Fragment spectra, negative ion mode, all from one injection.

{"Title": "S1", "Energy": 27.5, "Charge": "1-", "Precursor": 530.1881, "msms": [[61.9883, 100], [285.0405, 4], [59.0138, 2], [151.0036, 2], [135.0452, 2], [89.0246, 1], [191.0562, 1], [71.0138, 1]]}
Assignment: Level 4: C23H32NO13-.
Peak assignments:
- 285.0405 C15H9O6-

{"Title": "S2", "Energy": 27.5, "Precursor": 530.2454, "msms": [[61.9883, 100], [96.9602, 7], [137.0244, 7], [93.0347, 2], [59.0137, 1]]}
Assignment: No confident match or formula.

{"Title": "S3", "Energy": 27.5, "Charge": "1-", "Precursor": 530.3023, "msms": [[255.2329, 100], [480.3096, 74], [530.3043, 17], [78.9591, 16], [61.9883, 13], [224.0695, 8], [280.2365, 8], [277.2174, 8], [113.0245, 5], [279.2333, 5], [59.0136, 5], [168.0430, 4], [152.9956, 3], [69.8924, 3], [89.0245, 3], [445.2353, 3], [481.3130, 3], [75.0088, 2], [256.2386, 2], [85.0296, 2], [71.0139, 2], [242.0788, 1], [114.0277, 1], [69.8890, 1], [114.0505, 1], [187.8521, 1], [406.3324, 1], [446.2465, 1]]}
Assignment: Ion formula C24H50ClNO7P-; adduct and structure open. Class: Glycerophospholipids.
Peak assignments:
- 59.0136 C2H3O2-
- 113.0245 C5H5O3-
- 255.2329 C16H31O2-
- 277.2174 C18H29O2-
- 279.2333 C18H31O2-
- 530.3043 C24H50ClNO7P- precursor

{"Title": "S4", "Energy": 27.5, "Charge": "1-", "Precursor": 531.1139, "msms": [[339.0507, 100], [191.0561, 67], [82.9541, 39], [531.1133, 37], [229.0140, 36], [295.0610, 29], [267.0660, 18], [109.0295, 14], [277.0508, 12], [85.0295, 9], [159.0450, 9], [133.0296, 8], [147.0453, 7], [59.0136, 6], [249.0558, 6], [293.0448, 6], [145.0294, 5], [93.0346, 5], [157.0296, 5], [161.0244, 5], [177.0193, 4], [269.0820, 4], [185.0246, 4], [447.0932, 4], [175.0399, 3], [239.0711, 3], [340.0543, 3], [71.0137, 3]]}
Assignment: Ion formula C25H23O13-; adduct and structure open.
Peak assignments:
- 59.0136 C2H3O2-
- 85.0295 C4H5O2-
- 93.0346 C6H5O-
- 109.0295 C6H5O2-
- 133.0296 C8H5O2-
- 145.0294 C9H5O2-
- 147.0453 C9H7O2-
- 159.0450 C10H7O2-
- 161.0244 C9H5O3-
- 177.0193 C9H5O4-
- 191.0561 C7H11O6-
- 249.0558 C16H9O3-
- 267.0660 C16H11O4-
- 269.0820 C16H13O4-
- 277.0508 C17H9O4-
- 295.0610 C17H11O5-
- 339.0507 C18H11O7-
- 531.1133 C25H23O13- precursor

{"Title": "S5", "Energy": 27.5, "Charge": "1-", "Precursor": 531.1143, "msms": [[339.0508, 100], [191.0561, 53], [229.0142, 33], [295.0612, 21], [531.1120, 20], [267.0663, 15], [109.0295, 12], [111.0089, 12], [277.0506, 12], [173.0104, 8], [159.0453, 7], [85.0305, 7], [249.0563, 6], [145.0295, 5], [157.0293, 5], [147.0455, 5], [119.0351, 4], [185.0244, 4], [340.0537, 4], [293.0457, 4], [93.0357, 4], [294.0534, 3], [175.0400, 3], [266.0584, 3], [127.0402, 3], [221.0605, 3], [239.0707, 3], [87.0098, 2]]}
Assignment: Ion formula C25H23O13-; adduct and structure open.
Peak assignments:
- 85.0305 C4H5O2-
- 109.0295 C6H5O2-
- 111.0089 C5H3O3-
- 119.0351 C4H7O4-
- 145.0295 C9H5O2-
- 147.0455 C9H7O2-
- 159.0453 C10H7O2-
- 173.0104 C6H5O6-
- 191.0561 C7H11O6-
- 249.0563 C16H9O3-
- 267.0663 C16H11O4-
- 277.0506 C17H9O4-
- 295.0612 C17H11O5-
- 339.0508 C18H11O7-
- 531.1120 C25H23O13- precursor

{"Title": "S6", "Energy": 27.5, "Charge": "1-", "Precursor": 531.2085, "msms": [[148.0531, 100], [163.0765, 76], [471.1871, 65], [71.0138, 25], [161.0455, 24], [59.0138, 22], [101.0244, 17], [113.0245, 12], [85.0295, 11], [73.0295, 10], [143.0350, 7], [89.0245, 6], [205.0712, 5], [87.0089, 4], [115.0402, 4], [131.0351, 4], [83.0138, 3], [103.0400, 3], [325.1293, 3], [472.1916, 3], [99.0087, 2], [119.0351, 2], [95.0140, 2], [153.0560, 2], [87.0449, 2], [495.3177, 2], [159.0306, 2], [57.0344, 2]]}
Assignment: Ion formula C24H35O13-; adduct and structure open.
Peak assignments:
- 59.0138 C2H3O2-
- 71.0138 C3H3O2-
- 73.0295 C3H5O2-
- 85.0295 C4H5O2-
- 89.0245 C3H5O3-
- 101.0244 C4H5O3-
- 113.0245 C5H5O3-
- 143.0350 C6H7O4-
- 148.0531 C9H8O2-•
- 161.0455 C6H9O5-
- 163.0765 C10H11O2-
- 205.0712 C8H13O6-
- 471.1871 C22H31O11-

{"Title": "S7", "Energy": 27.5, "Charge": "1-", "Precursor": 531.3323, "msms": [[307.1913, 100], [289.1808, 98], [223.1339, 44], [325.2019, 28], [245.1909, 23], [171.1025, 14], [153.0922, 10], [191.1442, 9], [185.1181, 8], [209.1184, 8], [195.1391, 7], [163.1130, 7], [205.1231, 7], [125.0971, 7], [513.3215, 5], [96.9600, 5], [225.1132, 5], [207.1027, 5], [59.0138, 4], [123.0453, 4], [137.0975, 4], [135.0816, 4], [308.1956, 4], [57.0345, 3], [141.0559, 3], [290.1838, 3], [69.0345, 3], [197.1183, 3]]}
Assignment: Likely formula C31H48O7 ([M-H]-, ion C31H47O7-).
Peak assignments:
- 59.0138 C2H3O2-
- 123.0453 C7H7O2-
- 125.0971 C8H13O-
- 153.0922 C9H13O2-
- 163.1130 C11H15O-
- 171.1025 C9H15O3-
- 185.1181 C10H17O3-
- 191.1442 C13H19O-
- 195.1391 C12H19O2-
- 205.1231 C13H17O2-
- 207.1027 C12H15O3-
- 209.1184 C12H17O3-
- 223.1339 C13H19O3-
- 225.1132 C12H17O4-
- 245.1909 C17H25O-
- 289.1808 C18H25O3-
- 307.1913 C18H27O4-
- 325.2019 C18H29O5-

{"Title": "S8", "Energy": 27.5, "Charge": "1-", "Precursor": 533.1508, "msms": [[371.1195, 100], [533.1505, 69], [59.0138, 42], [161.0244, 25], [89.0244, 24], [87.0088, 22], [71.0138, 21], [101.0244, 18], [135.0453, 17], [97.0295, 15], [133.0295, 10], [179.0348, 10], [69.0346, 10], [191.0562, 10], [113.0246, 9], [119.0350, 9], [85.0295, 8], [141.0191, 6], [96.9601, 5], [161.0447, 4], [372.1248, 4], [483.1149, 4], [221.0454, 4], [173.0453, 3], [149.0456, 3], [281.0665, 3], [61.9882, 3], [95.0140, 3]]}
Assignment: Ion formula C22H29O15-; adduct and structure open.
Peak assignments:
- 59.0138 C2H3O2-
- 69.0346 C4H5O-
- 71.0138 C3H3O2-
- 85.0295 C4H5O2-
- 87.0088 C3H3O3-
- 89.0244 C3H5O3-
- 97.0295 C5H5O2-
- 101.0244 C4H5O3-
- 113.0246 C5H5O3-
- 119.0350 C4H7O4-
- 133.0295 C8H5O2-
- 135.0453 C8H7O2-
- 141.0191 C6H5O4-
- 161.0244 C9H5O3-
- 179.0348 C9H7O4-
- 191.0562 C7H11O6-
- 371.1195 C13H23O12-
- 533.1505 C22H29O15- precursor

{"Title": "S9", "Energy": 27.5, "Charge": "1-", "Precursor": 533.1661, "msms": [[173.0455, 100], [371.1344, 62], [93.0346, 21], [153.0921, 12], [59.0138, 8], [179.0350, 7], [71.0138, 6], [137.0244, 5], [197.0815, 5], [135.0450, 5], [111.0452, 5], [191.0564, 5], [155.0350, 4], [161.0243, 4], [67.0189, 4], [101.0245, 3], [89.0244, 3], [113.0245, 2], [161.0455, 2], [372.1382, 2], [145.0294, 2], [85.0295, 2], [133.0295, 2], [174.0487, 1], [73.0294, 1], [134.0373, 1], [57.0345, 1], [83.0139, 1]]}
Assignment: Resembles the [M-H]- spectrum of 4-Caffeoyl-5-feruloylquinic acid (COc1cc(C=CC(=O)OC2CC(O)(C(=O)O)CC(O)C2OC(=O)C=Cc2ccc(O)c(O)c2)ccc1O, m/z 529.1351); the precursor differs by +H4. (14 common, 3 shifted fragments) That gives C26H30O12 ([M-H]-). Most simply four more hydrogens, position undetermined. The link is tentative. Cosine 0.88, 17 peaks.
Peak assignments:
- 59.0138 C2H3O2-
- 67.0189 C4H3O-
- 71.0138 C3H3O2-
- 93.0346 C6H5O-
- 111.0452 C6H7O2-
- 133.0295 C8H5O2-
- 135.0450 C8H7O2-
- 137.0244 C7H5O3-
- 153.0921 C9H13O2-
- 155.0350 C7H7O4-
- 161.0243 C9H5O3-
- 173.0455 C7H9O5-
- 179.0350 C9H7O4-
- 191.0564 C7H11O6-
- 197.0815 C10H13O4-
- 371.1344 C17H23O9-

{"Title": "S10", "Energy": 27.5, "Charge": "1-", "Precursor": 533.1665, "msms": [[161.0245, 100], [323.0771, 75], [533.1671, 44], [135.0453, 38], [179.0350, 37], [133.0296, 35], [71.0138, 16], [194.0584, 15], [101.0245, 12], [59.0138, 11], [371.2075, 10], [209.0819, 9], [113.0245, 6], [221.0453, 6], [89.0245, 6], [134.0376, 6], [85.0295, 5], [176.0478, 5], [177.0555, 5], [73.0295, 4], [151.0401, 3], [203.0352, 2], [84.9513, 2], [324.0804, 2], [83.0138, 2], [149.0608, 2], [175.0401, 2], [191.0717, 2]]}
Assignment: Likely formula C26H30O12 ([M-H]-, ion C26H29O12-). Class: Organooxygen compounds.
Peak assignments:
- 59.0138 C2H3O2-
- 71.0138 C3H3O2-
- 73.0295 C3H5O2-
- 85.0295 C4H5O2-
- 89.0245 C3H5O3-
- 101.0245 C4H5O3-
- 113.0245 C5H5O3-
- 133.0296 C8H5O2-
- 135.0453 C8H7O2-
- 161.0245 C9H5O3-
- 177.0555 C10H9O3-
- 179.0350 C9H7O4-
- 194.0584 C10H10O4-•
- 209.0819 C11H13O4-
- 221.0453 C11H9O5-
- 323.0771 C15H15O8-
- 533.1671 C26H29O12- precursor

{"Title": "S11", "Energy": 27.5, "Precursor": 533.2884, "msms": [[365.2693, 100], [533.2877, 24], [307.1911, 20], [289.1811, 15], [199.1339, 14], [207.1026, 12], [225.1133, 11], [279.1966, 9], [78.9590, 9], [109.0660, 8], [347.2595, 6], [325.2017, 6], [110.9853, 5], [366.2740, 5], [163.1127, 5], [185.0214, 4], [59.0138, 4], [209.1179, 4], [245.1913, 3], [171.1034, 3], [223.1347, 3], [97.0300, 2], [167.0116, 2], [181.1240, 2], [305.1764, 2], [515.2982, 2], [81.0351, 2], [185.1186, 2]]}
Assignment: Not annotated.

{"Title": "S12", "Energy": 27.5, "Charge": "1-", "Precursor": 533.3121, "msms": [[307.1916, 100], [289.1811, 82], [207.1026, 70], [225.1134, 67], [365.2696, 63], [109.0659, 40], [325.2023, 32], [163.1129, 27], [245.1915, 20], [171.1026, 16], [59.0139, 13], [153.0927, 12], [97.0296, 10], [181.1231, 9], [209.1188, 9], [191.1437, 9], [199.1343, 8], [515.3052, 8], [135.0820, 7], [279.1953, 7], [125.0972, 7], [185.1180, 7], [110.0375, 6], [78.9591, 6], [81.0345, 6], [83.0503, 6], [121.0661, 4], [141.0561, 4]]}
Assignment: Likely formula C30H46O8 ([M-H]-, ion C30H45O8-).
Peak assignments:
- 59.0139 C2H3O2-
- 81.0345 C5H5O-
- 83.0503 C5H7O-
- 97.0296 C5H5O2-
- 109.0659 C7H9O-
- 121.0661 C8H9O-
- 125.0972 C8H13O-
- 135.0820 C9H11O-
- 141.0561 C7H9O3-
- 153.0927 C9H13O2-
- 163.1129 C11H15O-
- 171.1026 C9H15O3-
- 181.1231 C11H17O2-
- 185.1180 C10H17O3-
- 191.1437 C13H19O-
- 199.1343 C11H19O3-
- 207.1026 C12H15O3-
- 209.1188 C12H17O3-
- 225.1134 C12H17O4-
- 245.1915 C17H25O-
- 289.1811 C18H25O3-
- 307.1916 C18H27O4-
- 325.2023 C18H29O5-
- 365.2696 C22H37O4-
